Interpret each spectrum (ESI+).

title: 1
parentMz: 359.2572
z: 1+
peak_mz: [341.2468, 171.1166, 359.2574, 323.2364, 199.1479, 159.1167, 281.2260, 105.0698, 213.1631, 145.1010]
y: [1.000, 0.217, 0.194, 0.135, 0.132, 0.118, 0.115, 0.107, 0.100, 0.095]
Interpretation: The ion is C23H35O3+. Class: Steroids and steroid derivatives. RT = 345 s.
Peak formulas, by exact mass: 105.0698 = C8H9+; 145.1010 = C11H13+; 159.1167 = C12H15+; 171.1166 = C13H15+; 199.1479 = C15H19+; 213.1631 = C16H21+; 281.2260 = C21H29+ loss of C2H6O3; 323.2364 = C23H31O+ loss of 2 H2O; 341.2468 = C23H33O2+ loss of H2O; 359.2574 = precursor

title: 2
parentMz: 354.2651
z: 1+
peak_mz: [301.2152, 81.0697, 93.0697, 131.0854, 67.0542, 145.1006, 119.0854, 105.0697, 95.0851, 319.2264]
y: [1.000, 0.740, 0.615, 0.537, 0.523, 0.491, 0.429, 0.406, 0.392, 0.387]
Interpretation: The ion is C20H36NO4+. RT = 338 s.
Peak formulas, by exact mass: 67.0542 = C5H7+; 81.0697 = C6H9+; 93.0697 = C7H9+; 95.0851 = C7H11+; 105.0697 = C8H9+; 119.0854 = C9H11+; 131.0854 = C10H11+; 145.1006 = C11H13+; 301.2152 = C20H29O2+ loss of 2 H2O + NH3; 319.2264 = C20H31O3+ loss of H2O + NH3

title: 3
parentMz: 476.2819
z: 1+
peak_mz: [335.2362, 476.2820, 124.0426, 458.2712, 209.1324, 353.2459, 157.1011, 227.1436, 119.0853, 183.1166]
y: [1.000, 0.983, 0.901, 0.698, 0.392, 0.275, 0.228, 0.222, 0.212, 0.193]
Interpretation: Ion formula probably C27H42NO4S+. RT = 342 s.
Peak formulas, by exact mass: 119.0853 = C9H11+; 124.0426 = C3H10NO2S+; 157.1011 = C12H13+; 183.1166 = C14H15+; 209.1324 = C16H17+; 227.1436 = C16H19O+; 335.2362 = C24H31O+; 353.2459 = C24H33O2+; 458.2712 = C27H40NO3S+ loss of H2O; 476.2820 = precursor

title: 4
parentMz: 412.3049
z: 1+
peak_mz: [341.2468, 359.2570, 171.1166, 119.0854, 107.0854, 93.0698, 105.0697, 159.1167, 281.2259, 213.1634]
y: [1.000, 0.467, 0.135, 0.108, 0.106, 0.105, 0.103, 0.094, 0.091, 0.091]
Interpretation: The ion is C23H42NO5+. RT = 344 s.
Peak formulas, by exact mass: 93.0698 = C7H9+; 105.0697 = C8H9+; 107.0854 = C8H11+; 119.0854 = C9H11+; 159.1167 = C12H15+; 171.1166 = C13H15+; 213.1634 = C16H21+; 281.2259 = C21H29+; 341.2468 = C23H33O2+ loss of H9NO3; 359.2570 = C23H35O3+ loss of 2 H2O + NH3

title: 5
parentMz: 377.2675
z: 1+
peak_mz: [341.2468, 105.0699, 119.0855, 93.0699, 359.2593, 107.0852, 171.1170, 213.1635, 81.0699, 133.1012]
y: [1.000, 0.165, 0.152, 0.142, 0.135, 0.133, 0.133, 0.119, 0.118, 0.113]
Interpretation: The ion is C23H37O4+. Class: Steroids and steroid derivatives. RT = 346 s.
Peak formulas, by exact mass: 81.0699 = C6H9+; 93.0699 = C7H9+; 105.0699 = C8H9+; 107.0852 = C8H11+; 119.0855 = C9H11+; 133.1012 = C10H13+; 171.1170 = C13H15+; 213.1635 = C16H21+; 341.2468 = C23H33O2+ loss of 2 H2O

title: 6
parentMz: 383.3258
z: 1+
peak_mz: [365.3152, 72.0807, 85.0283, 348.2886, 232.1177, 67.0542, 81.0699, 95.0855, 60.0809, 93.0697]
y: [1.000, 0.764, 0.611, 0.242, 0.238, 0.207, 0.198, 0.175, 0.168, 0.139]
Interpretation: Likely formula C22H42N2O3 ([M+H]+, ion C22H43N2O3+). RT = 339 s.
Peak formulas, by exact mass: 60.0809 = C3H10N+; 67.0542 = C5H7+; 72.0807 = C4H10N+; 81.0699 = C6H9+; 85.0283 = C4H5O2+; 93.0697 = C7H9+; 95.0855 = C7H11+; 348.2886 = C22H38NO2+ loss of H2O + NH3; 365.3152 = C22H41N2O2+ loss of H2O

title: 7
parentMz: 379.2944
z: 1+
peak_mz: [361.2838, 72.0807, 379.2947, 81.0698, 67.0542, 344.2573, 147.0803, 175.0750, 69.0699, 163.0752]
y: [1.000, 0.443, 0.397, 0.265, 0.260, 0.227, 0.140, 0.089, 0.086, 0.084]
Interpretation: Likely formula C22H38N2O3 ([M+H]+, ion C22H39N2O3+). RT = 339 s.
Peak formulas, by exact mass: 67.0542 = C5H7+; 69.0699 = C5H9+; 72.0807 = C4H10N+; 81.0698 = C6H9+; 147.0803 = C10H11O+; 163.0752 = C10H11O2+; 175.0750 = C11H11O2+; 344.2573 = C22H34NO2+ loss of H2O + NH3; 361.2838 = C22H37N2O2+ loss of H2O; 379.2947 = precursor

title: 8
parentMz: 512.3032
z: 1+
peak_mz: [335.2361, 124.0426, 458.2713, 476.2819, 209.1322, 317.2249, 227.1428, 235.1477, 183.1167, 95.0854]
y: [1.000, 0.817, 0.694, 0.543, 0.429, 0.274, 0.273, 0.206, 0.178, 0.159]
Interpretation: The ion is C27H46NO6S+. Class: Steroids and steroid derivatives. RT = 341 s.
Peak formulas, by exact mass: 95.0854 = C7H11+; 124.0426 = C3H10NO2S+; 183.1167 = C14H15+; 209.1322 = C16H17+; 227.1428 = C16H19O+; 235.1477 = C18H19+; 317.2249 = C24H29+; 335.2361 = C24H31O+; 458.2713 = C27H40NO3S+ loss of 3 H2O; 476.2819 = C27H42NO4S+ loss of 2 H2O

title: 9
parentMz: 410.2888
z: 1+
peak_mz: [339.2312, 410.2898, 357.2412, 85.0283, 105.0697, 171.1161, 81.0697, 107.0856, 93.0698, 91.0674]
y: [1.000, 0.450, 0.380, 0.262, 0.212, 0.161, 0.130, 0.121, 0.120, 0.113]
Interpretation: Ion formula probably C23H40NO5+. Class: Steroids and steroid derivatives. RT = 338 s.
Peak formulas, by exact mass: 81.0697 = C6H9+; 85.0283 = C4H5O2+; 93.0698 = C7H9+; 105.0697 = C8H9+; 107.0856 = C8H11+; 171.1161 = C13H15+; 339.2312 = C23H31O2+ loss of H9NO3; 357.2412 = C23H33O3+ loss of 2 H2O + NH3; 410.2898 = precursor

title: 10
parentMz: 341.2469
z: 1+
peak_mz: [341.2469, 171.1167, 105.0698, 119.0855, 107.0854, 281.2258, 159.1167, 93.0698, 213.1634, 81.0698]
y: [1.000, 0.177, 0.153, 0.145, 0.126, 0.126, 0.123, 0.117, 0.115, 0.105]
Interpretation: The ion is C23H33O2+. Class: Steroids and steroid derivatives. RT = 345 s.
Peak formulas, by exact mass: 81.0698 = C6H9+; 93.0698 = C7H9+; 105.0698 = C8H9+; 107.0854 = C8H11+; 119.0855 = C9H11+; 159.1167 = C12H15+; 171.1167 = C13H15+; 213.1634 = C16H21+; 281.2258 = C21H29+ loss of C2H4O2; 341.2469 = precursor

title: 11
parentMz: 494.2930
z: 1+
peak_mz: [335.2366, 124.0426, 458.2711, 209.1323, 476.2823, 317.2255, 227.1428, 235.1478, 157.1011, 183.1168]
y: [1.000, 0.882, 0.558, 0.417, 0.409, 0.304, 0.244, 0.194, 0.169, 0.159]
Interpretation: Level 3: related to the [M+H-H2O]+ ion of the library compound, CC(CCC(=O)NCCS(=O)(=O)O)C1CCC2C3C(O)CC4CC(=O)CCC4(C)C3CC(O)C12C, with +CH2 -O (-1.9793 Da). 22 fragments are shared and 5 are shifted. That gives C27H44NO5S+. Treat the relationship as a lead only. RT = 342 s.
Peak formulas, by exact mass: 124.0426 = C3H10NO2S+; 157.1011 = C12H13+; 183.1168 = C14H15+; 209.1323 = C16H17+; 227.1428 = C16H19O+; 235.1478 = C18H19+; 317.2255 = C24H29+; 335.2366 = C24H31O+; 458.2711 = C27H40NO3S+ loss of 2 H2O; 476.2823 = C27H42NO4S+ loss of H2O

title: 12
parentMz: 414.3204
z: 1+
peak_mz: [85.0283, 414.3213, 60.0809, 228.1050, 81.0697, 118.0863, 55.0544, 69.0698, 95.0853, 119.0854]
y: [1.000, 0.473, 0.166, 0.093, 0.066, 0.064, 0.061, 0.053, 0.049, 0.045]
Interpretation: acylcarnitine; CAR 16:1;O; C23H43NO5; [M+H]+. Only the carbons, unsaturation and extra oxygens of the chain are known. RT = 341 s.
Peak formulas, by exact mass: 55.0544 = C4H7+; 60.0809 = C3H10N+; 69.0698 = C5H9+; 81.0697 = C6H9+; 85.0283 = C4H5O2+; 95.0853 = C7H11+; 118.0863 = C5H12NO2+; 119.0854 = C9H11+; 414.3213 = precursor

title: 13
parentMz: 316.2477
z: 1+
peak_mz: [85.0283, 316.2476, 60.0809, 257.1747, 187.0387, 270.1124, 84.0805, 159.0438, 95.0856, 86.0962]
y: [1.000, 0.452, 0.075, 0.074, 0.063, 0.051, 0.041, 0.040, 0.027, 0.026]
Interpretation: C17H33NO4, seen as [M+H]+: CAR 10:0. Belongs to acylcarnitine. RT = 341 s.
Peak formulas, by exact mass: 60.0809 = C3H10N+; 85.0283 = C4H5O2+; 95.0856 = C7H11+; 257.1747 = C14H25O4+ loss of C3H9N; 316.2476 = precursor

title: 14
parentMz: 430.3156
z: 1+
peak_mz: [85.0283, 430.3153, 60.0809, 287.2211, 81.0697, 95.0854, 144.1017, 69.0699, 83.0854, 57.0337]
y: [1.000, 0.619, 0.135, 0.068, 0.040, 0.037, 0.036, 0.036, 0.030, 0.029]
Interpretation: acylcarnitine; CAR 16:1;O2; C23H43NO6; [M+H]+. Only the carbons, unsaturation and extra oxygens of the chain are known. RT = 344 s.
Peak formulas, by exact mass: 60.0809 = C3H10N+; 85.0283 = C4H5O2+; 287.2211 = C16H31O4+; 430.3153 = precursor

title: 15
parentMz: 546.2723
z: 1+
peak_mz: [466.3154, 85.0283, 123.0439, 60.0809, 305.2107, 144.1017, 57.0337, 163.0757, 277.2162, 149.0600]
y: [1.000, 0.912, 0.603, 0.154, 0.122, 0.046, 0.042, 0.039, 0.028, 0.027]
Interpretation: Likely formula C26H43NO9S ([M+H]+, ion C26H44NO9S+). RT = 343 s.
Ranked candidates for C26H43NO9S [M+H]+: C[N+](C)(C)CC(CC(=O)[O-])OC(=O)CCCCCCCCCCCCc1cc(O)cc(OS(=O)(=O)O)c1 (in silico) 0.22; none of these 0.78
Peak formulas, by exact mass: 57.0337 = C3H5O+; 60.0809 = C3H10N+; 85.0283 = C4H5O2+; 123.0439 = C7H7O2+; 144.1017 = C7H14NO2+; 305.2107 = C19H29O3+; 466.3154 = C26H44NO6+ loss of SO3

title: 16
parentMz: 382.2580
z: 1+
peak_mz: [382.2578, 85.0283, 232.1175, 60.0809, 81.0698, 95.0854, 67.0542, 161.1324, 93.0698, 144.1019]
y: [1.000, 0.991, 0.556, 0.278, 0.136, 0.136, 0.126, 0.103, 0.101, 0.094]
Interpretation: [M+H]+ of CAR 14:3;O, C21H35NO5 (rule-based lipid annotation). RT = 340 s.
Peak formulas, by exact mass: 60.0809 = C3H10N+; 67.0542 = C5H7+; 81.0698 = C6H9+; 85.0283 = C4H5O2+; 93.0698 = C7H9+; 95.0854 = C7H11+; 144.1019 = C7H14NO2+; 161.1324 = C12H17+; 232.1175 = C10H18NO5+; 382.2578 = precursor

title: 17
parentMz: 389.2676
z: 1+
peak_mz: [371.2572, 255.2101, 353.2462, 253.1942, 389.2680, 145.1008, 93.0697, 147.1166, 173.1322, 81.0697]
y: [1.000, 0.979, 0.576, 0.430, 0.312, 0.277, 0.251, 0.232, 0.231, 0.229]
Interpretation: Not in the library, but it fragments like 9-acetyl-17-hydroxy-10,14-dimethyl-20-oxahexacyclo[11.9.0.0<2,10>.0<4,9>.0<14, 19>.0<19,21>]docosane (CC(=O)C12CCCCC1CC1C3CC4OC45CC(O)CCC5(C)C3CCC12C) offset by +1.9793 = +O -CH2. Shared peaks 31, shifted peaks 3. Formula C24H36O4, [M+H]+. The link is tentative. RT = 339 s.
Peak formulas, by exact mass: 81.0697 = C6H9+; 93.0697 = C7H9+; 145.1008 = C11H13+; 147.1166 = C11H15+; 173.1322 = C13H17+; 353.2462 = C24H33O2+ loss of 2 H2O; 371.2572 = C24H35O3+ loss of H2O; 389.2680 = precursor

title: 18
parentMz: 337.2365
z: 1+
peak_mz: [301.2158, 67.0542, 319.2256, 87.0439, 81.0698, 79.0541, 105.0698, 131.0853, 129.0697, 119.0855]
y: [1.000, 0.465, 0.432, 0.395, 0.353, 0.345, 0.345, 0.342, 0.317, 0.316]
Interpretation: The ion is C20H33O4+. RT = 337 s.
Ranked candidates: dinoprost, CCCCCC(O)C=CC1C(O)CC(O)C1CC=CCCCC(=O)O as [M+H-H2O]+ 0.30; PGB1, CCCCCC(O)C=CC1=C(CCCCCCC(=O)O)C(=O)CC1 as [M+H]+ 0.26; Prostaglandin F2-alpha 1,11-lactone, CCCCCC(O)C=CC1C2CC(O)C1CC=CCCCC(=O)O2 as [M+H]+ 0.04; none of these 0.40
Peak formulas, by exact mass: 67.0542 = C5H7+; 79.0541 = C6H7+; 81.0698 = C6H9+; 87.0439 = C4H7O2+; 105.0698 = C8H9+; 119.0855 = C9H11+; 129.0697 = C10H9+; 131.0853 = C10H11+; 301.2158 = C20H29O2+ loss of 2 H2O; 319.2256 = C20H31O3+ loss of H2O

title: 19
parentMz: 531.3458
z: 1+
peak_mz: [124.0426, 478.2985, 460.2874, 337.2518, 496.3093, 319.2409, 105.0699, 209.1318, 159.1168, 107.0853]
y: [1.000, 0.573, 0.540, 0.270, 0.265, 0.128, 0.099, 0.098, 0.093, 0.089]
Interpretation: Level 3: related to the [M+NH4]+ ion of Taurocholic acid, CC(CCC(=O)NCCS(=O)(=O)O)C1CCC2C3C(O)CC4CC(O)CCC4(C)C3CC(O)C12C, with +CH2 -O (-1.9793 Da). 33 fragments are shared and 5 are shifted. That gives C27H47NO6S ([M+NH4]+). The formula is firmer than the structure. RT = 345 s.
Peak formulas, by exact mass: 105.0699 = C8H9+; 107.0853 = C8H11+; 124.0426 = C3H10NO2S+; 159.1168 = C12H15+; 460.2874 = C27H42NO3S+ loss of H9NO3; 478.2985 = C27H44NO4S+ loss of 2 H2O + NH3; 496.3093 = C27H46NO5S+ loss of H2O + NH3

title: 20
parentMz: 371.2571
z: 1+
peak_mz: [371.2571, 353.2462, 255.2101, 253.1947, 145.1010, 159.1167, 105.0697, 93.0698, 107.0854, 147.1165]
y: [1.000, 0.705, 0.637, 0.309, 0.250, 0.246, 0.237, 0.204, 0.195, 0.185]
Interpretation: The ion is C24H35O3+. Class: Steroids and steroid derivatives. RT = 337 s.
Peak formulas, by exact mass: 93.0698 = C7H9+; 105.0697 = C8H9+; 107.0854 = C8H11+; 145.1010 = C11H13+; 147.1165 = C11H15+; 159.1167 = C12H15+; 253.1947 = C19H25+; 255.2101 = C19H27+; 353.2462 = C24H33O2+ loss of H2O; 371.2571 = precursor

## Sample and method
Sample origin: Mus musculus
Mass spectrometer: Q Exactive
Study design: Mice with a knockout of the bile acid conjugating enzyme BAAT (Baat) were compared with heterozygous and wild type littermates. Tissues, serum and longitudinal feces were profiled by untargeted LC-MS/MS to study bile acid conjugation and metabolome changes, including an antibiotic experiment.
Extract: 70% methanol
Material: cecum
Dataset: BAAT knockout mouse metabolome
MassIVE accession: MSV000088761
